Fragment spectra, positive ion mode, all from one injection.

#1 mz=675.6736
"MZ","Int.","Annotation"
"303.3049","78","C22H39+"
"321.3192","151",""
"338.3424","1000","C22H44NO+"
Call: The ion is C44H87N2O2+. Elutes at 9.9 min.

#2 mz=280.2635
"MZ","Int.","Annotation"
"67.0559","628","C5H7+"
"69.0712","585","C5H9+"
"79.0556","370","C6H7+"
"81.0708","1000","C6H9+"
"83.0864","479","C6H11+"
"91.0552","333","C7H7+"
"93.0705","409","C7H9+"
"95.0859","884","C7H11+"
"107.0858","296","C8H11+"
"109.1015","489","C8H13+"
Call: The ion is C18H34NO+. Class: Fatty Acyls. Elutes at 8.4 min.

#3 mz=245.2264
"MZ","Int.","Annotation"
"67.0554","542","C5H7+"
"79.0552","573","C6H7+"
"81.0721","525",""
"91.0554","1000","C7H7+"
"93.0701","600","C7H9+"
"95.0862","572","C7H11+"
"105.0698","801","C8H9+"
"107.0850","389","C8H11+"
"119.0841","699",""
"245.2252","766","precursor"
Call: The ion is C18H29+. Elutes at 8.4 min.

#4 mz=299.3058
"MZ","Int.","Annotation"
"55.0565","285",""
"69.0711","486","C5H9+"
"81.0714","240","C6H9+"
"83.0866","422","C6H11+"
"95.0862","314","C7H11+"
"97.1022","323","C7H13+"
"135.1169","215","C10H15+"
"247.2427","351",""
"265.2526","348",""
"282.2789","1000","C18H36NO+ loss of NH3"
Call: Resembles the [M+H]+ spectrum of FA 18:1 amide (m/z 282.2791); the precursor differs by +H3N. That gives C18H39N2O+. Probably ammonia added, most simply the ammonium adduct of the same compound; the site is not known. Elutes at 8.8 min.

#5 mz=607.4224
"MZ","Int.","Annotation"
"145.0289","189","C9H5O2+"
"177.0551","1000","C10H9O3+"
"589.4092","437","C35H57O7+ loss of H2O"
Call: Likely formula C35H58O8 ([M+H]+, ion C35H59O8+). Class: Cinnamic acids and derivatives. Elutes at 9.2 min.
Ranked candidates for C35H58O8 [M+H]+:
COc1cc(C=CC(=O)OCC(O)COC(=O)CCCCCCCCCCCCCCCCCCCCCO)ccc1O (in silico), p=0.13
COc1cc(C=CC(=O)OCCCCCCCCCCCCCCCCCCCCCC(=O)OCC(O)CO)ccc1O (in silico), p=0.09
none of these, p=0.78

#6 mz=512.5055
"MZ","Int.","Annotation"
"88.0770","15","C4H10NO+"
"102.0927","21","C5H12NO+"
"228.2310","13","C14H30NO+"
"256.2637","311","C16H34NO+"
"274.2744","28","C16H36NO2+"
"283.2636","299","C18H35O2+"
"311.2937","19","C20H39O2+"
"459.3860","12",""
"512.5024","1000","precursor"
Call: The ion is C32H66NO3+. Elutes at 9.0 min.

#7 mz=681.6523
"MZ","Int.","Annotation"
"100.1126","47","C6H14N+"
"364.3575","54","C24H46NO+"
"381.3842","389","C24H49N2O+"
"645.6281","1000","C42H81N2O2+ loss of 2 H2O"
"663.6407","208","C42H83N2O3+ loss of H2O"
"681.6487","433","precursor"
Call: Likely formula C42H84N2O4 ([M+H]+, ion C42H85N2O4+). Class: Fatty Acyls. Elutes at 8.6 min.
Ranked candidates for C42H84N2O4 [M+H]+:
CCCCCCC(O)CCCCCCCCCCC(=O)NCCCCCCNC(=O)CCCCCCCCCCC(O)CCCCCC, p=0.46
CCCCCCCCC(O)CCCCCCCCC(=O)NCCCCCCNC(=O)CCCCCCCCC(O)CCCCCCCC, p=0.05
none of these, p=0.49

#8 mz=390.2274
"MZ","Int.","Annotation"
"105.0708","200","C8H9+"
"107.0496","489","C7H7O+"
"121.0647","131","C8H9O+"
"133.0655","1000","C9H9O+"
"145.0672","201",""
"147.0811","358","C10H11O+"
"163.0760","481","C10H11O2+"
"173.0832","164",""
"181.0875","212","C10H13O3+"
"373.1843","306",""
Call: The ion is C22H32NO5+. Elutes at 9.1 min.

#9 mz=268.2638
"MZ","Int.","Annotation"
"55.0565","739",""
"57.0722","431",""
"69.0715","1000","C5H9+"
"81.0705","422","C6H9+"
"83.0867","688","C6H11+"
"93.0695","385","C7H9+"
"95.0859","501","C7H11+"
"97.1021","673","C7H13+"
"233.2257","399","C17H29+ loss of H2O + NH3"
"268.2642","526","precursor"
Call: The ion is C17H34NO+. Class: Fatty Acyls. Elutes at 8.5 min.

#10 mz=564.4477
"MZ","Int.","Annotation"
"335.3312","31",""
"345.3206","33",""
"363.3262","77",""
"381.3347","129",""
"437.3625","436","C27H49O4+"
"455.3738","291","C27H51O5+"
"511.4001","102","C30H55O6+ loss of 2 H2O + NH3"
"529.4093","1000","C30H57O7+ loss of H2O + NH3"
Call: Likely formula C30H58O8 ([M+NH4]+, ion C30H62NO8+). Class: Glycerolipids. Elutes at 8.7 min.
Ranked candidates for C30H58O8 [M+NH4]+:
bis(2,3-dihydroxypropyl) tetracosanedioate, O=C(CCCCCCCCCCCCCCCCCCCCCCC(=O)OCC(O)CO)OCC(O)CO, p=0.49
O=C(CCCCCCCCCCCCCCCCCCCCCCC(=O)OC(CO)CO)OC(CO)CO (in silico), p=0.03
none of these, p=0.48

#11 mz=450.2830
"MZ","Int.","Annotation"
"105.0714","173","C8H9+"
"107.0505","321","C7H7O+"
"119.0873","170","C9H11+"
"133.0657","1000","C9H9O+"
"145.0658","98","C10H9O+"
"147.0811","581","C10H11O+"
"163.0766","173","C10H11O2+"
"181.0862","354","C10H13O3+"
"223.1380","243",""
"391.2214","215",""
Call: The ion is C25H40NO6+. Class: Benzene and substituted derivatives. Elutes at 9.5 min.

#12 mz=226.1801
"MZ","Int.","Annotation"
"55.0543","362","C4H7+"
"77.0395","338","C6H5+"
"79.0542","579","C6H7+"
"81.0688","1000","C6H9+"
"91.0538","536","C7H7+"
"93.0732","429",""
"95.0861","505","C7H11+"
"107.0845","491","C8H11+"
"131.0848","729","C10H11+ loss of C3H13NO2"
"173.1304","820",""
Call: The ion is C13H24NO2+. Elutes at 9.0 min.

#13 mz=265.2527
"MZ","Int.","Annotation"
"55.0570","603",""
"67.0561","352",""
"69.0709","613","C5H9+"
"81.0704","630","C6H9+"
"83.0862","459","C6H11+"
"93.0712","491","C7H9+"
"95.0867","564","C7H11+"
"97.1021","382","C7H13+"
"247.2458","516",""
"265.2526","1000","precursor"
Call: Likely formula C18H34O2 ([M+H-H2O]+, ion C18H33O+). Class: Fatty Acyls. Elutes at 8.8 min.

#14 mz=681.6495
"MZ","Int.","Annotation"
"100.1133","90","C6H14N+"
"364.3573","187","C24H46NO+"
"381.3827","410","C24H49N2O+"
"645.6246","1000","C42H81N2O2+ loss of 2 H2O"
"663.6349","344","C42H83N2O3+ loss of H2O"
"681.6447","316","precursor"
Call: The ion is C42H85N2O4+. Class: Fatty Acyls. Elutes at 9.2 min.

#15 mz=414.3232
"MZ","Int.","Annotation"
"67.0566","61",""
"81.0719","98",""
"95.0881","123",""
"109.1042","88",""
"117.0569","277",""
"123.1185","55","C9H15+"
"263.2372","100","C18H31O+"
"337.2769","245","C21H37O3+ loss of C2H7NO2"
"379.2882","1000","C23H39O4+ loss of H2O + NH3"
"414.3260","107","precursor"
Call: The ion is C23H44NO5+. Class: Glycerolipids. Elutes at 8.7 min.

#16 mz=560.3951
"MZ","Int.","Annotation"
"81.0708","36",""
"123.1160","110","C9H15+"
"151.1125","175","C10H15O+"
"375.2538","1000","C23H35O4+"
Call: Lipid: TG 30:6 (C33H50O6, [M+NH4]+). Elutes at 9.6 min.

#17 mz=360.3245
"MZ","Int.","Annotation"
"80.0488","10",""
"84.0873","15",""
"88.0762","32","C4H10NO+"
"94.0658","125","C6H8N+"
"145.0467","14",""
"276.2317","289","C18H30NO+ loss of C6H12"
"312.3265","70",""
"318.2827","186","C21H36NO+ loss of C3H6"
"360.3243","1000","precursor"
Call: Likely formula C24H41NO ([M+H]+, ion C24H42NO+). Class: Benzene and substituted derivatives. Elutes at 9.8 min.
Ranked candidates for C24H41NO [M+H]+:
CCCCCCCCCCCC(=O)Nc1c(C(C)C)cccc1C(C)C (in silico), p=0.17
none of these, p=0.83

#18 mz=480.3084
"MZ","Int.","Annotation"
"67.0559","504","C5H7+"
"69.0717","369",""
"79.0572","616",""
"81.0713","566","C6H9+"
"83.0871","292","C6H11+"
"91.0580","624",""
"95.0879","639",""
"105.0720","393",""
"207.0357","230",""
"339.2861","1000",""
Call: Lipid: LPE 18:1 (C23H46NO7P, [M+H]+). The chain is known only by its carbons and double bonds. Elutes at 8.4 min.

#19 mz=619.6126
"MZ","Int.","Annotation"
"83.0875","114",""
"95.0870","104","C7H11+"
"97.1023","123","C7H13+"
"111.1174","107","C8H15+"
"121.1026","93","C9H13+"
"135.1183","142","C10H15+"
"149.1338","134","C11H17+"
"275.2736","560","C20H35+"
"293.2840","939","C20H37O+"
"310.3103","1000","C20H40NO+"
Call: The ion is C40H79N2O2+. Elutes at 9.4 min.

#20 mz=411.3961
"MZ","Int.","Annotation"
"60.0460","88","C2H6NO+"
"97.1046","53",""
"102.0926","1000","C5H12NO+"
"102.1307","33",""
"163.1453","34",""
"275.2704","35",""
"310.3136","127","C20H40NO+"
Call: The ion is C25H51N2O2+. Elutes at 9.4 min.

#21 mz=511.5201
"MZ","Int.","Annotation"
"88.0772","88","C4H10NO+"
"102.0926","79","C5H12NO+"
"116.1085","38",""
"256.2648","1000","C16H34NO+"
"256.9385","54",""
"257.0741","98",""
"257.1442","82",""
"257.1994","178",""
"257.8210","35",""
Call: The ion is C32H67N2O2+. Class: Fatty Acyls. Elutes at 8.7 min.

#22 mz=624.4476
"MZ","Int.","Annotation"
"145.0279","186","C9H5O2+"
"177.0546","1000","C10H9O3+"
"589.4119","683","C35H57O7+ loss of H2O + NH3"
"607.4124","31",""
Call: Likely formula C35H58O8 ([M+NH4]+, ion C35H62NO8+). Class: Cinnamic acids and derivatives. Elutes at 9.2 min.
Ranked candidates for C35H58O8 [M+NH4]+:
COc1cc(C=CC(=O)OCC(O)COC(=O)CCCCCCCCCCCCCCCCCCCCCO)ccc1O (in silico), p=0.11
COc1cc(C=CC(=O)OCCCCCCCCCCCCCCCCCCCCCC(=O)OCC(O)CO)ccc1O (in silico), p=0.05
none of these, p=0.84

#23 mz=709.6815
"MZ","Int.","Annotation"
"100.1131","45","C6H14N+"
"245.1864","69","C12H25N2O3+"
"364.3551","52","C24H46NO+"
"381.3849","207","C24H49N2O+"
"392.3830","45",""
"409.4189","192","C26H53N2O+"
"673.6613","1000","C44H85N2O2+ loss of 2 H2O"
"691.6692","323","C44H87N2O3+ loss of H2O"
"692.5438","202",""
"709.6842","496","precursor"
Call: Likely formula C44H88N2O4 ([M+H]+, ion C44H89N2O4+). Class: Fatty Acyls. Elutes at 9.5 min.
Ranked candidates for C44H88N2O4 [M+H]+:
CCCCCCC(O)CCCCCCCCCCC(=O)NCCCCCCCCNC(=O)CCCCCCCCCCC(O)CCCCCC (in silico), p=0.13
2-hydroxy-N-[4-(2-hydroxyicosanoylamino)butyl]icosanamide, CCCCCCCCCCCCCCCCCCC(O)C(=O)NCCCCNC(=O)C(O)CCCCCCCCCCCCCCCCCC, p=0.04
CCCCCCCCC(O)CCCCCCCCCCC(=O)NCCCCCCNC(=O)CCCCCCCCCCC(O)CCCCCC (in silico), p=0.03
none of these, p=0.80

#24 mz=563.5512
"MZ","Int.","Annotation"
"95.0857","270","C7H11+"
"109.1012","256","C8H13+"
"121.1009","271","C9H13+"
"128.1070","258","C7H14NO+"
"135.1161","365","C10H15+"
"149.1318","393","C11H17+"
"163.1477","286","C12H19+"
"247.2398","940","C13H31N2O2+"
"265.2509","900","C18H33O+"
"282.2777","1000","C18H36NO+"
Call: The ion is C36H71N2O2+. Class: Fatty Acyls. Elutes at 8.8 min.

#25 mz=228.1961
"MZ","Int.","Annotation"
"55.0553","300","C4H7+"
"67.0551","625","C5H7+"
"79.0550","247","C6H7+"
"81.0703","705","C6H9+"
"83.0859","193","C6H11+"
"91.0548","117","C7H7+"
"93.0701","206","C7H9+"
"95.0856","1000","C7H11+"
"109.1007","344","C8H13+"
"175.1466","201",""
Call: The ion is C13H26NO2+. Elutes at 9.0 min.

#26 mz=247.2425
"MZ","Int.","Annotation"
"67.0544","488","C5H7+"
"79.0541","822","C6H7+"
"81.0693","434","C6H9+"
"91.0545","507","C7H7+"
"93.0698","1000","C7H9+"
"95.0845","566","C7H11+"
"107.0853","574","C8H11+"
"121.1004","548","C9H13+"
"135.1148","514",""
"247.2456","417",""
Call: The ion is C18H31+. Elutes at 8.8 min.

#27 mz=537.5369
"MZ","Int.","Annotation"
"83.0865","117","C6H11+"
"95.0862","114","C7H11+"
"97.1016","133","C7H13+"
"111.1169","94","C8H15+"
"135.1174","132","C10H15+"
"149.1330","108","C11H17+"
"247.2427","377","C18H31+"
"256.2635","1000","C16H34NO+"
"265.2532","404","C18H33O+"
"282.2791","720","C18H36NO+"
Call: The ion is C34H69N2O2+. Class: Fatty Acyls. Elutes at 8.7 min.

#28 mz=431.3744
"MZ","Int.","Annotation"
"69.0725","86",""
"71.0877","77",""
"95.0865","90","C7H11+"
"97.1023","101","C7H13+"
"121.1013","85","C9H13+"
"135.1171","76","C10H15+"
"303.3075","97","C22H39+"
"321.3162","230","C22H41O+"
"395.3504","123","C25H47O3+ loss of 2 H2O"
"413.3639","1000","C25H49O4+ loss of H2O"
Call: Likely formula C25H50O5 ([M+H]+, ion C25H51O5+). Class: Fatty Acyls. Elutes at 8.7 min.

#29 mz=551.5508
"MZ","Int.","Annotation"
"83.0866","46","C6H11+"
"111.0798","38",""
"121.1025","31",""
"247.2451","90",""
"265.2523","112","C18H33O+"
"270.2800","1000","C17H36NO+"
"282.2818","886","C18H36NO+"
Call: The ion is C35H71N2O2+. Elutes at 9.0 min.

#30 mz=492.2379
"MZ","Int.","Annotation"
"105.0705","357","C8H9+"
"107.0493","369","C7H7O+"
"133.0660","494","C9H9O+"
"145.0641","414","C10H9O+"
"159.0819","338","C11H11O+"
"163.0766","665","C10H11O2+"
"189.0916","245","C12H13O2+"
"307.1353","258","C20H19O3+"
"325.1423","297","C20H21O4+"
"492.2426","1000","precursor"
Call: Likely formula C29H30O6 ([M+NH4]+, ion C29H34NO6+). Elutes at 9.1 min.
Ranked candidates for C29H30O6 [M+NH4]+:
CC(c1ccc(OCC2CO2)cc1)(c1ccc(OCC2CO2)cc1)c1ccc(OCC2CO2)cc1, p=0.12
c1cc(OCC2CO2)ccc1Cc1ccc(OCC2CO2)c(Cc2ccc(OCC3CO3)cc2)c1, p=0.05
none of these, p=0.83

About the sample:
Source given for the study: unidentified soil organisms
Mass spectrometer: TripleTOF 5600
Material: soil
Method: positive mode, TripleTOF 5600
Dataset: Nitrogen deposition soil samples
Repository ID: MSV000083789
